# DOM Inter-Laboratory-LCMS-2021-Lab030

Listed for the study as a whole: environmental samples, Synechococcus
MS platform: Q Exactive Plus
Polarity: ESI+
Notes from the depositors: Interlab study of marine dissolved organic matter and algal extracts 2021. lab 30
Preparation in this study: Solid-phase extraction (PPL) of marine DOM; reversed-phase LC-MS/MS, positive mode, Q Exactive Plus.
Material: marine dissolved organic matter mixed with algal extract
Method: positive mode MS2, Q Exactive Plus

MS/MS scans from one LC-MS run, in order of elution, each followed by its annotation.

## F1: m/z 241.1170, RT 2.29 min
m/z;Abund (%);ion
223.1065;100;C11H15N2O3+
163.0856;28;C9H11N2O+
181.0962;22;C9H13N2O2+
208.0831;21;C10H12N2O3+•
151.0857;20;C8H11N2O+
241.1183;16;C11H17N2O4+ (precursor)
211.1065;13;C10H15N2O3+
149.0699;11;C8H9N2O+
209.0912;6;C10H13N2O3+
162.1140;5;
120.0801;4;C8H10N+
166.0726;3;
176.0569;3;
223.1428;3;
98.0595;2;
136.0749;2;
136.0624;2;
196.0974;2;
224.0894;2;
169.0416;2;
70.0648;2;
179.1044;1;
137.0701;1;
138.0779;1;
121.0639;1;
148.0625;1;
182.0807;1;
95.0486;1;
133.0877;1;
177.0891;1;
111.0432;1;
168.0889;1;
167.0810;1;
84.0804;1;
99.0435;1;
Annotation?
Ion C11H17N2O4+, likely [M+H]+ of C11H16N2O4; structure open. Estimated probability 0.98.

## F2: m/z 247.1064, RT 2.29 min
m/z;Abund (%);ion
247.1064;100;C13H15N2O3+ (precursor)
229.0959;49;C13H13N2O2+
201.1019;5;C12H13N2O+
174.0777;4;
72.0823;1;
203.1170;1;
224.9257;1;
175.0858;1;
127.0384;1;
229.1326;1;
93.0695;1;
97.0280;1;
86.0961;1;
229.0591;1;
107.0848;1;
120.0801;1;
Annotation?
Ion formula C13H15N2O3+; adduct and structure open. Estimated probability 1.00.

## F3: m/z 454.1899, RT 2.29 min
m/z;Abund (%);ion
126.0542;100;C6H8NO2+
204.0856;93;C8H14NO5+
138.0543;75;C7H8NO2+
186.0750;70;C8H12NO4+
187.0590;48;C8H11O5+
127.0383;47;C6H7O3+
144.0648;47;C6H10NO3+
168.0645;32;C8H10NO3+
84.0439;18;C4H6NO+
99.0434;16;C5H7O2+
155.0329;15;C7H7O4+
60.0443;13;C2H6NO+
159.0639;9;C7H11O4+
98.0594;9;C5H8NO+
96.0436;8;C5H6NO+
236.1110;8;C9H18NO6+
111.0436;7;C6H7O2+
117.0539;5;C5H9O3+
141.0538;5;C7H9O3+
97.0278;5;C5H5O2+
169.0483;5;C8H9O4+
422.1588;4;
85.0280;4;
71.0487;3;
109.0278;3;
101.0590;2;
262.1268;2;
108.0435;2;
128.0699;1;
113.0225;1;
75.0438;1;
69.0332;1;
157.0485;1;
201.0736;1;
419.0934;1;
419.1410;1;
What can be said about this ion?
Ion C18H32NO12+, likely [M+H]+ of C18H31NO12; structure open. Class: Organooxygen compounds. Estimated probability 0.99.

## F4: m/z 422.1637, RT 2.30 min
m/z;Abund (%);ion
138.0542;100;C7H8NO2+
186.0750;80;C8H12NO4+
127.0382;77;C6H7O3+
187.0591;63;C8H11O5+
144.0647;62;C6H10NO3+
126.0542;57;C6H8NO2+
204.0856;41;C8H14NO5+
168.0645;32;C8H10NO3+
155.0330;24;C7H7O4+
99.0435;23;C5H7O2+
60.0443;22;C2H6NO+
84.0439;15;C4H6NO+
98.0595;14;C5H8NO+
96.0437;14;C5H6NO+
159.0642;11;C7H11O4+
111.0434;10;C6H7O2+
169.0486;9;C8H9O4+
97.0278;8;C5H5O2+
117.0539;7;C5H9O3+
85.0280;6;C4H5O2+
71.0489;6;C4H7O+
141.0537;5;C7H9O3+
157.0487;4;C7H9O4+
299.1057;4;
201.0744;4;
109.0278;4;
108.0436;4;
75.0437;3;
101.0592;3;
404.1407;3;
113.0225;3;
145.0488;2;
405.1274;2;
80.0489;2;
55.0542;2;
83.0487;2;
What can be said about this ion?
Ion formula C17H28NO11+; adduct and structure open. Class: Organooxygen compounds. Estimated probability 1.00.

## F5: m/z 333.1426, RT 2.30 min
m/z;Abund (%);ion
333.1427;100;C17H21N2O5+ (precursor)
315.1319;46;C17H19N2O4+
301.1161;22;C16H17N2O4+
255.1115;8;C15H15N2O2+
287.1374;8;C16H19N2O3+
273.1220;5;C15H17N2O3+
257.1270;5;C15H17N2O2+
227.1171;4;C14H15N2O+
283.1061;4;C16H15N2O3+
242.1041;2;
213.1021;2;
315.1629;2;
315.1032;1;
229.1329;1;
130.0861;1;
241.0960;1;
111.0439;1;
301.0868;1;
Which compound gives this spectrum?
Ion C17H21N2O5+, likely [M+H]+ of C17H20N2O5; structure open. Estimated probability 0.89.

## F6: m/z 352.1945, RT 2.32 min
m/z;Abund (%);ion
160.0959;100;C7H14NO3+
118.0855;95;C5H12NO2+
74.0596;74;C3H8NO+
174.1115;55;C8H16NO3+
88.0752;54;C4H10NO+
98.0595;32;C5H8NO+
132.1012;26;C6H14NO2+
102.0545;25;C4H8NO2+
235.0524;24;
320.1697;21;
142.0856;20;C7H12NO2+
334.1790;19;
335.1207;16;
334.1333;16;
86.0594;11;C4H8NO+
100.0751;10;C5H10NO+
116.0699;10;C5H10NO2+
112.0751;10;C6H10NO+
307.1269;9;
84.0802;8;C5H10N+
334.0908;8;
87.0437;8;C4H7O2+
84.0439;7;C4H6NO+
113.0592;7;C6H9O2+
185.0914;6;
101.0592;6;C5H9O2+
58.0651;6;C3H8N+
114.0906;6;C6H12NO+
126.0541;5;C6H8NO2+
70.0648;5;C4H8N+
156.1012;5;C8H14NO2+
83.0488;5;C5H7O+
85.0280;5;C4H5O2+
289.1159;5;
130.0856;5;C6H12NO2+
288.1217;5;
Annotation?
Ion C15H30NO8+, likely [M+H]+ of C15H29NO8; structure open. Class: Organooxygen compounds. Estimated probability 0.95.

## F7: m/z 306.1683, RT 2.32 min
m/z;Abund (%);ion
306.1685;100;C17H24NO4+ (precursor)
96.0802;15;C6H10N+
274.1424;15;C16H20NO3+
256.1317;3;C16H18NO2+
228.1372;2;C15H18NO+
130.0856;2;C6H12NO2+
119.0848;1;C9H11+
191.0689;1;C11H11O3+
246.1463;1;
84.0802;1;C5H10N+
83.0723;1;
289.1177;1;
88.0752;1;C4H10NO+
288.1607;1;
139.0747;1;C8H11O2+
87.0435;1;C4H7O2+
214.0852;1;
146.0804;1;C6H12NO3+
70.0648;1;
144.1011;1;
111.0432;1;
260.1268;1;
What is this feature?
Ion C17H24NO4+, likely [M+H]+ of C17H23NO4; structure open. Estimated probability 0.80.
Ranked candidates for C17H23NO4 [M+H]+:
- 0.19 COC1CC=C2CCN3CCCC4(O)COC(=O)C=C4C23C1
- 0.81 other

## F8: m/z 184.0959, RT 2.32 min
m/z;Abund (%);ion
184.0959;100;C9H14NO3+ (precursor)
110.0593;46;C6H8NO+
142.0854;37;C7H12NO2+
124.0750;32;C7H10NO+
125.0590;27;C7H9O2+
152.1060;22;
152.0696;18;C8H10NO2+
166.0850;9;C9H12NO2+
101.9493;8;
82.0646;7;C5H8N+
126.0542;6;C6H8NO2+
113.9630;6;
84.9591;5;
97.0642;4;C6H9O+
100.0751;4;C5H10NO+
124.1112;4;
91.0535;4;C7H7+
138.0905;4;C8H12NO+
119.9598;4;
114.9646;4;
111.0433;4;C6H7O2+
167.0691;4;C9H11O3+
58.0650;3;C3H8N+
167.0149;3;
117.9790;3;
84.0802;3;C5H10N+
83.0487;3;C5H7O+
125.0953;3;C8H13O+
131.9735;3;
137.9703;3;
96.0803;3;C6H10N+
98.0593;3;C5H8NO+
139.0745;3;C8H11O2+
132.9753;2;
160.9699;2;
107.0848;2;C8H11+
What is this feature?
Ion formula C9H14NO3+; adduct and structure open. Estimated probability 0.99.

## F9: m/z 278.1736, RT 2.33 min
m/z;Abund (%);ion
278.1737;100;C16H24NO3+ (precursor)
158.0802;20;C7H12NO3+
228.1213;5;
128.0698;5;C6H10NO2+
260.1275;4;
246.1317;3;
110.0593;2;C6H8NO+
234.1470;2;C14H20NO2+
210.1110;2;C11H16NO3+
126.0542;2;C6H8NO2+
111.0435;2;C6H7O2+
83.0486;2;C5H7O+
218.1159;2;C13H16NO2+
204.0851;2;
250.1061;2;
101.0591;1;C5H9O2+
204.1012;1;C12H14NO2+
98.0593;1;C5H8NO+
261.1211;1;
84.0440;1;C4H6NO+
232.0953;1;
232.1320;1;C14H18NO2+
260.0915;1;
82.0647;1;C5H8N+
87.0435;1;C4H7O2+
260.1638;1;C16H22NO2+
99.0434;1;C5H7O2+
228.0845;1;
216.1013;1;C13H14NO2+
136.0612;1;
246.1105;1;
160.1116;1;C11H14N+
102.0909;1;C5H12NO+
233.1266;1;
103.0383;1;C4H7O3+
70.0648;1;C4H8N+
Which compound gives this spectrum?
Ion formula C16H24NO3+; adduct and structure open. Estimated probability 0.98.

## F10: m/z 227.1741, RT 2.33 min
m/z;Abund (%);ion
227.1740;100;C12H23N2O2+ (precursor)
209.1636;21;C12H21N2O+
96.0802;16;C6H10N+
114.0907;14;C6H12NO+
113.1066;4;C6H13N2+
69.0696;2;C5H9+
86.0958;2;C5H12N+
79.0538;1;C6H7+
115.0745;1;C6H11O2+
97.0643;1;C6H9O+
168.1010;1;
210.0737;1;
209.1287;1;
Which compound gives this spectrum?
Ion formula C12H23N2O2+; adduct and structure open. Estimated probability 0.99.

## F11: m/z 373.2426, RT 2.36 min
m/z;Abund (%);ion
186.1115;100;C9H16NO3+
154.0854;75;C8H12NO2+
373.2445;43;C17H33N4O5+ (precursor)
203.1380;38;C9H19N2O3+
271.1638;32;C13H23N2O4+
288.1901;32;C13H26N3O4+
101.0592;22;C5H9O2+
118.0855;14;C5H12NO2+
356.2158;13;C17H30N3O5+
86.0595;8;C4H8NO+
86.0959;5;C5H12N+
153.1012;5;C8H13N2O+
172.1068;5;C7H14N3O2+
157.1331;4;
70.0648;3;
171.1120;3;
72.0806;2;
130.0856;2;
84.0805;2;
355.1546;2;
338.0881;2;
338.1237;2;
116.0703;2;
69.0334;2;
185.1274;1;
185.0917;1;
115.0860;1;
59.0492;1;
137.0591;1;
83.0484;1;
What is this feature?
Ion C17H33N4O5+, likely [M+H]+ of C17H32N4O5; structure open. Estimated probability 0.86.
Ranked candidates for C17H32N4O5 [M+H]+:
- 0.21 COC(=O)CCCNC(=O)CCCNC(=O)CCCNC(=O)CCCN (in silico)
- 0.79 other

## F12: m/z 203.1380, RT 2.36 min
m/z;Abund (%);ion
86.0959;100;C5H12N+
126.0906;13;C7H12NO+
154.0853;12;C8H12NO2+
129.0903;4;
172.0596;3;
130.0491;3;
158.1165;3;
185.1066;3;
70.0648;2;
88.0751;2;
97.0642;2;
83.0486;2;
185.0696;2;
203.1398;2;C9H19N2O3+ (precursor)
101.0414;2;
115.0747;1;
87.0992;1;
132.1013;1;
98.0596;1;
161.0281;1;
69.0696;1;
157.0748;1;
101.0592;1;
What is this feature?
Ion C9H19N2O3+, likely [M+H]+ of C9H18N2O3; structure open. Class: Carboxylic acids and derivatives. Estimated probability 0.94.
Ranked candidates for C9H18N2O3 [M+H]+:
- 0.23 Ala-Ile, CCC(C)C(NC(=O)C(C)N)C(=O)O
- 0.04 Ala-Leu, CC(C)CC(NC(=O)C(C)N)C(=O)O
- 0.73 other

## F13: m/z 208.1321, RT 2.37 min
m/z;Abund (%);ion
208.1319;100;C12H18NO2+ (precursor)
96.0802;8;C6H10N+
190.1211;7;C12H16NO+
190.0850;6;
191.0327;5;
150.0990;5;
149.0953;3;C10H13O+
184.9680;3;
162.0900;3;C10H12NO+
149.0590;2;C9H9O2+
148.0747;2;C9H10NO+
113.1066;2;
130.0646;2;C9H8N+
91.0536;2;C7H7+
166.0847;1;C9H12NO2+
69.0695;1;C5H9+
86.0958;1;C5H12N+
164.0896;1;
190.0488;1;
191.1168;1;
110.0593;1;C6H8NO+
167.0806;1;
84.9591;1;
72.0804;1;C4H10N+
176.0691;1;
180.1016;1;C10H14NO2+
163.0863;1;
136.0754;1;C8H10NO+
163.0748;1;C10H11O2+
191.0812;1;
121.0641;1;C8H9O+
135.0803;1;C9H11O+
164.0695;1;C9H10NO2+
191.0686;1;
101.0593;1;C5H9O2+
148.1118;1;C10H14N+
Annotation?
Ion formula C12H18NO2+; adduct and structure open. Estimated probability 1.00.

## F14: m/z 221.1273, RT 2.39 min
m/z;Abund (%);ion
221.1270;100;C12H17N2O2+ (precursor)
203.1168;40;C12H15N2O+
175.1221;9;C11H15N2+
193.1328;4;C11H17N2O+
204.1011;2;C12H14NO2+
91.0536;2;C7H7+
203.0798;2;
177.1013;2;C10H13N2O+
160.9524;2;
89.0591;2;
177.1374;2;
160.0984;1;
161.0704;1;
73.0372;1;
146.0834;1;
204.0643;1;
188.0934;1;
176.1055;1;
204.1196;1;
204.1370;1;
105.0692;1;
162.0905;1;
95.0486;1;
161.0951;1;
90.9761;1;
161.0581;1;
87.0437;1;
58.0650;1;
178.0853;1;
175.0740;1;
179.0807;1;
137.0448;1;
111.0431;1;
133.0639;1;
Which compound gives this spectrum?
Ion formula C12H17N2O2+; adduct and structure open. Estimated probability 1.00.

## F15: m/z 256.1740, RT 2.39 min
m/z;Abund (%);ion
89.0591;100;C4H9O2+ (piece *CCOCCO)
239.1474;66;C10H23O6+
133.0852;61;C6H13O3+ (piece *CCOCCOCCO)
177.1111;9;C8H17O4+ (piece *CCOCCOCCOCCO)
151.0955;5;C6H15O4+ (piece *OCCOCCOCCO)
195.1218;4;C8H19O5+ (piece *OCCOCCOCCOCCO)
101.0591;4;
182.1166;3;
107.0696;2;
72.9962;1;
232.9269;1;
87.0435;1;
What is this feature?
Best structure, with high confidence: pentaethylene glycol, OCCOCCOCCOCCOCCO (C10H22O6, [M+NH4]+). Class: Organooxygen compounds. Estimated probability 0.91.
Ranked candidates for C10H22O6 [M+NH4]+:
- 0.91 pentaethylene glycol, OCCOCCOCCOCCOCCO
- 0.09 other

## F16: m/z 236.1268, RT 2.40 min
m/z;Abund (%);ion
236.1268;100;C13H18NO3+ (precursor)
218.1163;58;C13H16NO2+
200.1059;39;C13H14NO+
172.1110;9;C12H14N+
174.1267;7;C12H16N+
190.1214;5;C12H16NO+
155.1057;4;C9H15O2+
218.0806;3;
113.0590;3;C6H9O2+
97.0642;2;C6H9O+
137.0950;2;
159.1032;2;
95.0849;2;
165.0904;2;
114.0621;2;
219.1113;1;
176.0689;1;
176.1046;1;
162.0899;1;
218.1519;1;
183.1004;1;
190.0848;1;
201.1098;1;
127.0744;1;
204.0985;1;
109.1005;1;
150.0906;1;
123.0796;1;
208.0957;1;
173.1186;1;
204.0644;1;
192.1005;1;
145.0853;1;
169.0480;1;
85.0643;1;
205.0958;1;
What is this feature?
Ion C13H18NO3+, likely [M+H]+ of C13H17NO3; structure open. Estimated probability 0.90.
Ranked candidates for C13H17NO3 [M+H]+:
- 0.08 Virosine B, O=C1C=C2CC3C(O)CC2(O1)C1CCCCN31
- 0.04 O=C1C=C2CC(O)C3CC2(O1)C1CCCCN31
- 0.88 other

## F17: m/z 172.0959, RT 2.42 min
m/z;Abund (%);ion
130.0855;100;C6H12NO2+
172.0954;70;C8H14NO3+ (precursor)
112.0750;40;C6H10NO+
113.0590;28;C6H9O2+
154.0853;22;C8H12NO2+
60.0443;20;C2H6NO+
148.9762;13;
95.0485;13;C6H7O+
74.0232;12;C2H4NO2+
71.0487;10;C4H7O+
74.0596;9;C3H8NO+
98.0595;9;C5H8NO+
70.0647;8;C4H8N+
150.0132;6;
126.0905;5;C7H12NO+
84.0803;5;C5H10N+
83.0486;4;C5H7O+
130.9657;4;
56.0495;3;
85.0641;3;
122.0183;3;
149.9395;2;
89.9393;2;
116.0700;2;
125.9602;2;
98.0959;2;
58.0287;2;
107.9498;2;
137.0590;2;
109.0640;2;
112.1112;2;
155.0694;2;
73.0643;2;
72.8959;2;
96.0437;2;
94.0648;2;
Identity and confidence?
Ion formula C8H14NO3+; adduct and structure open. Estimated probability 1.00.

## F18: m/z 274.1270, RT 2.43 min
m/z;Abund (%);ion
88.0752;100;C4H10NO+
56.0495;32;C3H6N+
256.1159;24;C12H18NO5+
84.0439;18;C4H6NO+
167.0330;17;
74.0596;15;C3H8NO+
139.0382;10;C7H7O3+
86.0959;9;C5H12N+
70.0648;9;C4H8N+
143.1174;7;
257.1012;5;C12H17O6+
161.0910;5;
179.0693;5;C10H11O3+
144.0650;5;C6H10NO3+
58.0651;4;C3H8N+
72.0803;4;C4H10N+
224.0901;4;C11H14NO4+
239.0898;4;
161.1272;4;
71.0681;3;
207.0639;3;
144.1008;3;
129.1017;3;
135.0070;3;
84.0803;3;
193.0854;3;
171.1126;2;
71.0489;2;
128.0699;2;
256.1533;2;
214.1061;2;
111.0434;2;
210.0751;2;
221.0794;2;
176.0906;2;
119.0486;2;
Which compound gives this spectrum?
Ion formula C12H20NO6+; adduct and structure open. Estimated probability 0.99.
